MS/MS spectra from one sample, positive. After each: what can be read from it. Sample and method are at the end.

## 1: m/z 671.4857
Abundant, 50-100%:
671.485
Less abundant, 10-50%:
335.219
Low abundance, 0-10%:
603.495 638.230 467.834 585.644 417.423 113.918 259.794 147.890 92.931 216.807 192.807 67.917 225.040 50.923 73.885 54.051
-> Unknown. Observed at 21.6 min.

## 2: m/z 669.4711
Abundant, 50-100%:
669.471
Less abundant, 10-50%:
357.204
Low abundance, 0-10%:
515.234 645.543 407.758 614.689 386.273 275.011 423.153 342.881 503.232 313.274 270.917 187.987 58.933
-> No confident match or formula. Observed at 21.9 min.

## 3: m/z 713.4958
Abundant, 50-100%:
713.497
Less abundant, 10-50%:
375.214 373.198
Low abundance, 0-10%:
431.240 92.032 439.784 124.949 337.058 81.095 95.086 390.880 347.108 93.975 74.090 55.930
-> No annotation. Observed at 21.4 min.

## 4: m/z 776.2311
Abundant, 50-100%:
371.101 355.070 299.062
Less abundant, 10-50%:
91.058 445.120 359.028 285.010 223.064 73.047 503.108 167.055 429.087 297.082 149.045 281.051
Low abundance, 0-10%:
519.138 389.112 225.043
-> Unknown. Observed at 22.0 min.

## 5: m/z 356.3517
Abundant, 50-100%:
62.061 [C2H8NO+] 356.352 [C22H46NO2+ precursor]
Less abundant, 10-50%:
91.058 73.047
Low abundance, 0-10%:
339.326 [C22H43O2+ loss of NH3] 286.010 285.009 71.086 [C5H11+]
-> [M+H]+ of NAE 20:0, C22H45NO2 (rule-based lipid annotation). Observed at 21.0 min.

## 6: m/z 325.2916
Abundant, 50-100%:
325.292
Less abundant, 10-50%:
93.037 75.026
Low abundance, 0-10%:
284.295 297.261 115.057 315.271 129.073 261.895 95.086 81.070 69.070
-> Unknown. Observed at 20.4 min.

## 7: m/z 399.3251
Abundant, 50-100%:
399.326 [C27H43O2+ precursor] 191.107 [C12H15O2+]
Less abundant, 10-50%:
381.315 [C27H41O+ loss of H2O] 175.112 [C12H15O+] 173.096 [C12H13O+]
Low abundance, 0-10%:
219.211 [C16H27+] 201.127 [C14H17O+] 215.143 [C15H19O+] 83.086 [C6H11+] 227.143 [C16H19O+] 241.159 [C17H21O+] 95.086 [C7H11+] 69.070 [C5H9+] 213.128 [C15H17O+] 229.158 [C16H21O+] 97.101 [C7H13+]
-> Ion C27H43O2+, likely [M+H]+ of C27H42O2; structure open. Class: Steroids and steroid derivatives. Observed at 20.1 min.
Candidates for C27H42O2 [M+H]+, with the chance of each: CC(C)CCCC(C)C1CCC2C3=C(CCC21C)C1(C)CCC(O)CC1=CC3=O (0.44) | CC1=C(C=CC2=CCCC3(C)C2CCC3C(C)CCCC(C)C)CC(O)CC1=O (0.06) | other (0.50)

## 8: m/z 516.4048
Abundant, 50-100%:
516.405 [C32H54NO4+ precursor]
Less abundant, 10-50%:
102.055 [C4H8NO2+] 498.395 [C32H52NO3+ loss of H2O] 81.070 [C6H9+] 184.097 [C9H14NO3+]
Low abundance, 0-10%:
56.050 [C3H6N+] 95.086 [C7H11+] 69.070 [C5H9+] 226.143 [C12H20NO3+] 109.101 [C8H13+] 144.066 [C6H10NO3+] 172.097 [C8H14NO3+] 121.101 [C9H13+] 224.128 [C12H18NO3+]
-> Ion formula C32H54NO4+; adduct and structure open. Observed at 19.8 min.

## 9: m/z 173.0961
Abundant, 50-100%:
173.096 [C12H13O+ precursor]
Less abundant, 10-50%:
145.101 [C11H13+ loss of CO]
Low abundance, 0-10%:
158.073 [C11H10O+•] 83.050 [C5H7O+ loss of C7H6] 113.060 117.070 [C9H9+ loss of C3H4O] 131.085 [C10H11+ loss of C2H2O] 155.086 [C12H11+ loss of H2O] 130.078 [C10H10+•] 145.065 [C10H9O+ loss of C2H4] 91.054 [C7H7+ loss of C5H6O] 105.070 [C8H9+ loss of C4H4O] 143.086 [C11H11+ loss of CH2O] 129.070 [C10H9+ loss of C2H4O] 85.065 [C5H9O+ loss of C7H4] 133.065 [C9H9O+ loss of C3H4] 95.049 [C6H7O+ loss of C6H6]
-> Ion formula C12H13O+; adduct and structure open. Observed at 20.0 min.

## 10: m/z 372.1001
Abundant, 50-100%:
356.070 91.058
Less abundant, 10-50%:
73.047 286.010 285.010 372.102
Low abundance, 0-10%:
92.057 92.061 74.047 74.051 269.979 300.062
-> Not annotated. Observed at 20.1 min.

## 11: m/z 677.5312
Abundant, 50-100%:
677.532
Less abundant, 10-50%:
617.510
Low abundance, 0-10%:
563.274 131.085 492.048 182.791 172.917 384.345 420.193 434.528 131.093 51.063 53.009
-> No confident match or formula. Observed at 20.5 min.

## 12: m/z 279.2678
Abundant, 50-100%:
279.268 [C19H35O+ precursor] 83.086 [C6H11+]
Less abundant, 10-50%:
261.257 [C19H33+ loss of H2O] 69.070 [C5H9+] 95.086 [C7H11+] 135.117 [C10H15+] 97.101 [C7H13+] 81.070 [C6H9+] 121.101 [C9H13+] 57.070 [C4H9+] 109.101 [C8H13+] 111.117 [C8H15+] 149.133 [C11H17+] 163.148 [C12H19+] 123.117 [C9H15+] 55.055 [C4H7+] 67.055 [C5H7+] 107.086 [C8H11+]
-> Ion formula C19H35O+; adduct and structure open. Observed at 19.8 min.

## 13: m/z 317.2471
Abundant, 50-100%:
317.248 [C21H33O2+ precursor]
Less abundant, 10-50%:
285.221 [C20H29O+ loss of CH4O] 81.070 [C6H9+]
Low abundance, 0-10%:
133.102 [C10H13+] 109.101 [C8H13+] 95.086 [C7H11+] 121.101 [C9H13+] 161.133 [C12H17+] 119.086 [C9H11+] 92.033 159.118 [C12H15+] 147.117 [C11H15+] 175.149 [C13H19+] 243.211 [C18H27+ loss of C3H6O2] 67.055 [C5H7+] 163.960 188.201 206.183
-> Ion formula C21H33O2+; adduct and structure open. Observed at 19.7 min.

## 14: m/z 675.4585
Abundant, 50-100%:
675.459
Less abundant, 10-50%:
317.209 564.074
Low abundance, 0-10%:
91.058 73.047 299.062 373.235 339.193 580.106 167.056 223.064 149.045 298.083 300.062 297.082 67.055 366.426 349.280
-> No confident match or formula. Observed at 21.8 min.

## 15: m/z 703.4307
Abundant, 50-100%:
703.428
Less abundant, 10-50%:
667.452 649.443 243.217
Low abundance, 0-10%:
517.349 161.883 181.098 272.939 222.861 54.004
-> Unassigned. Observed at 22.0 min.

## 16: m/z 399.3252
Abundant, 50-100%:
399.327 [C27H43O2+ precursor]
Less abundant, 10-50%:
381.316 [C27H41O+ loss of H2O] 95.086 [C7H11+]
Low abundance, 0-10%:
191.107 [C12H15O2+] 115.076 [C6H11O2+] 363.305 [C27H39+ loss of 2 H2O] 69.070 [C5H9+] 93.070 [C7H9+] 201.901 287.200 [C19H27O2+] 284.775 188.056 293.002 109.101 [C8H13+] 373.152 185.132 [C14H17+] 107.957 167.854
-> Ion formula C27H43O2+; adduct and structure open. Observed at 20.9 min.
Candidates, with the chance of each: Calcitriol, C=C1C(=CC=C2CCCC3(C)C2CCC3C(C)CCCC(C)(C)O)CC(O)CC1O as [M+H-H2O]+ (0.22) | epoxy-7alpha-hydroxycholesterol, CC(CCC1OC1(C)C)C1CCC2C3C(O)C=C4CC(O)CCC4(C)C3CCC12C as [M+H-H2O]+ (0.18) | Secalciferol, C=C1CCC(O)CC1=CC=C1CCCC2(C)C1CCC2C(C)CCC(O)C(C)(C)O as [M+H-H2O]+ (0.17) | Tacalcitol, C=C1C(=CC=C2CCCC3(C)C2CCC3C(C)CCC(O)C(C)C)CC(O)CC1O as [M+H-H2O]+ (0.06) | CC(C)CCCC(C)C1CC=C2C3=C(CCC21C)C1(C)CCC(O)CC1CC3=O as [M+H]+ (0.04) | other (0.33)

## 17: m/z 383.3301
Abundant, 50-100%:
383.331 [C27H43O+ precursor]
Less abundant, 10-50%:
365.320 [C27H41+ loss of H2O] 211.148 [C16H19+]
Low abundance, 0-10%:
225.164 [C17H21+] 199.148 [C15H19+] 239.179 [C18H23+] 213.164 [C16H21+] 253.195 [C19H25+] 197.133 [C15H17+] 185.133 [C14H17+] 159.117 [C12H15+] 323.273 [C24H35+ loss of C3H8O] 157.101 [C12H13+] 83.086 [C6H11+] 95.086 [C7H11+] 57.070 [C4H9+] 97.101 [C7H13+] 171.117 [C13H15+]
-> Ion formula C27H43O+; adduct and structure open. Class: Steroids and steroid derivatives. Observed at 20.9 min.
Candidates, with the chance of each: CC(C)CCCC(C)C1CC=C2C3=C(CCC21C)C1(C)CCC(O)CC1=CC3 as [M+H]+ (0.08) | CC(C)CCCC(C)C1CCC2C3C(O)C=C4CC(O)CCC4(C)C3CC(O)C12C as [M+H-2H2O]+ (0.06) | other (0.86)

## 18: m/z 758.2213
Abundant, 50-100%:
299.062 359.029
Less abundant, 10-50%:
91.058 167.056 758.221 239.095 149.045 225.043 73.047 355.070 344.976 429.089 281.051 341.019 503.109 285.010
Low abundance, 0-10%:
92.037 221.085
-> Unknown. Observed at 22.3 min.

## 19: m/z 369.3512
Abundant, 50-100%:
369.352 [C27H45+ precursor]
Less abundant, 10-50%:
147.117 [C11H15+] 161.133 [C12H17+] 135.117 [C10H15+] 109.101 [C8H13+] 95.086 [C7H11+]
Low abundance, 0-10%:
81.070 [C6H9+] 175.148 [C13H19+] 149.133 [C11H17+] 83.086 [C6H11+] 243.211 [C18H27+] 123.117 [C9H15+] 121.101 [C9H13+] 97.101 [C7H13+] 259.242 [C19H31+] 189.164 [C14H21+] 133.101 [C10H13+] 215.180 [C16H23+]
-> Ion formula C27H45+; adduct and structure open. Class: Steroids and steroid derivatives. Observed at 19.7 min.

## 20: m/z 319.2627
Abundant, 50-100%:
319.263 [C21H35O2+ precursor]
Less abundant, 10-50%:
121.101 [C9H13+] 135.117 [C10H15+] 163.148 [C12H19+] 149.133 [C11H17+] 95.086 [C7H11+] 81.070 [C6H9+]
Low abundance, 0-10%:
107.086 [C8H11+] 67.055 [C5H7+] 109.101 [C8H13+] 93.070 [C7H9+] 177.164 [C13H21+] 287.237 [C20H31O+ loss of CH4O] 123.117 [C9H15+] 133.101 [C10H13+] 147.117 [C11H15+] 263.200 [C17H27O2+ loss of C4H8] 97.101 [C7H13+]
-> Ion formula C21H35O2+; adduct and structure open. Observed at 20.2 min.

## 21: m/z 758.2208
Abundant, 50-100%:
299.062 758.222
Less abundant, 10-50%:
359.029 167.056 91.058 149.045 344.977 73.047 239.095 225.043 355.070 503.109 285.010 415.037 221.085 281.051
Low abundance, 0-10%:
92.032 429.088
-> No confident match or formula. Observed at 22.2 min.

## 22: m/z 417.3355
Abundant, 50-100%:
417.336 [C27H45O3+ precursor]
Less abundant, 10-50%:
399.325 [C27H43O2+ loss of H2O] 381.315 [C27H41O+ loss of 2 H2O] 81.070 [C6H9+]
Low abundance, 0-10%:
95.086 [C7H11+] 175.112 [C12H15O+] 109.101 [C8H13+] 191.107 [C12H15O2+] 111.117 [C8H15+] 93.070 [C7H9+] 219.211 131.086 [C10H11+] 145.101 [C11H13+] 133.101 [C10H13+] 107.086 [C8H11+] 83.086 [C6H11+] 135.117 [C10H15+] 161.096 [C11H13O+]
-> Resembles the [M+H-H2O]+ spectrum of cholestan-6-oxo-3,5-diol (LMST01010126) (CC(C)CCCC(C)C1CCC2C3CC(=O)C4(O)CC(O)CCC4(C)C3CCC12C, m/z 401.3414); the precursor differs by +O. (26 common, 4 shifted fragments) That gives C27H45O3+. The scaffold is a hypothesis. Observed at 20.9 min.

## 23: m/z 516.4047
Abundant, 50-100%:
516.405 [C32H54NO4+ precursor]
Less abundant, 10-50%:
498.395 [C32H52NO3+ loss of H2O] 102.055 [C4H8NO2+] 81.070 [C6H9+]
Low abundance, 0-10%:
184.097 [C9H14NO3+] 69.070 [C5H9+] 224.128 [C12H18NO3+] 109.101 [C8H13+] 93.070 [C7H9+] 125.939 123.116 [C9H15+] 95.086 [C7H11+] 437.506 466.696 56.050 [C3H6N+] 192.860 469.513 139.068
-> Ion formula C32H54NO4+; adduct and structure open. Observed at 20.4 min.

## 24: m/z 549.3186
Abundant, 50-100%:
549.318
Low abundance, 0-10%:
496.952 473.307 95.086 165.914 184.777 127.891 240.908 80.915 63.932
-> Unassigned. Observed at 20.4 min.

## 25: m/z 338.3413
Abundant, 50-100%:
338.342 [C22H44NO+ precursor]
Less abundant, 10-50%:
321.315 [C22H41O+ loss of NH3] 83.086 [C6H11+] 299.062 97.101 [C7H13+] 69.070 [C5H9+] 95.086 [C7H11+] 111.117 [C8H15+]
Low abundance, 0-10%:
303.304 [C22H39+ loss of H2O + NH3] 135.117 [C10H15+] 121.101 [C9H13+] 109.101 [C8H13+] 149.132 [C11H17+] 57.070 [C4H9+] 114.091 [C6H12NO+] 81.070 [C6H9+] 71.086 [C5H11+] 55.055 [C4H7+]
-> Lipid FA 22:1 amide (C22H43NO, [M+H]+), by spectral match. (fatty acid amide). Observed at 21.7 min.

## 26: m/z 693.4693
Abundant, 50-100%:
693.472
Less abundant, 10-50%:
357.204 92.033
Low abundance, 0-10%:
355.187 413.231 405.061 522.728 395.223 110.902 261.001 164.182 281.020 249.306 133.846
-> No confident match or formula. Observed at 21.3 min.

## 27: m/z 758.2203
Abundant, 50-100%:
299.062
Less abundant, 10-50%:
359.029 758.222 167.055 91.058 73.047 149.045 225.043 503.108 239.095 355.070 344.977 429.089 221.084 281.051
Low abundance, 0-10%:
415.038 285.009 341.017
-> Unknown. Observed at 21.7 min.

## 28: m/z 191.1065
Abundant, 50-100%:
191.107 [C12H15O2+ precursor] 173.096 [C12H13O+ loss of H2O]
Less abundant, 10-50%:
147.081 [C10H11O+ loss of C2H4O] 145.101 [C11H13+ loss of CH2O2]
Low abundance, 0-10%:
149.096 [C10H13O+ loss of C2H2O]
-> Ion formula C12H15O2+; adduct and structure open. Observed at 20.0 min.

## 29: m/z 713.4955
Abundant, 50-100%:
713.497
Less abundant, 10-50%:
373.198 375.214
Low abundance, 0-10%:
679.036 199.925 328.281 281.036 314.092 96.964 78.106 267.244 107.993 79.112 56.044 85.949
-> Not annotated. Observed at 21.5 min.

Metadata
Species: Caenorhabditis elegans
Acquired on: Q Exactive HF
Run details: genotype: wild type; method: positive mode, MS2 top10; material: worm body (endo-metabolome); strain: N2 (wild type)
Dataset: Serotonin biosynthesis and metabolism in C. elegans
Tags: metabolomics, C. elegans, serotonin, tryptophan hydroxylase, phenylalanine hydroxylase, biosynthesis
